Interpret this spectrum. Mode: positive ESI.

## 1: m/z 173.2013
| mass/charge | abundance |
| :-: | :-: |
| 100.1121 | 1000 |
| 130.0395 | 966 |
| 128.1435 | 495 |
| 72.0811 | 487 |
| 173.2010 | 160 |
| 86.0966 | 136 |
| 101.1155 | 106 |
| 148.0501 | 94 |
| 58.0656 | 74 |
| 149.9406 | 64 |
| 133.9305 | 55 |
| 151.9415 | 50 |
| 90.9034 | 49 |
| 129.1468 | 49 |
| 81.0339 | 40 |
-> C10H25N2+; most likely C10H24N2 as [M+H]+. No structure assigned. Class: Organonitrogen compounds. Confidence 0.96. Retention time: 6.9 min.
Peaks: 173.2010 C10H25N2+ (precursor); 128.1435 C8H18N+ (loss of C2H7N); 100.1121 C6H14N+ (loss of C4H11N); 86.0966 C5H12N+ (loss of C5H13N); 72.0811 C4H10N+; 58.0656 C3H8N+

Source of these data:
Species: Homo sapiens
Acquired on: Q Exactive
Material: human milk
Keywords: Human milk, Breastmilk
Accession: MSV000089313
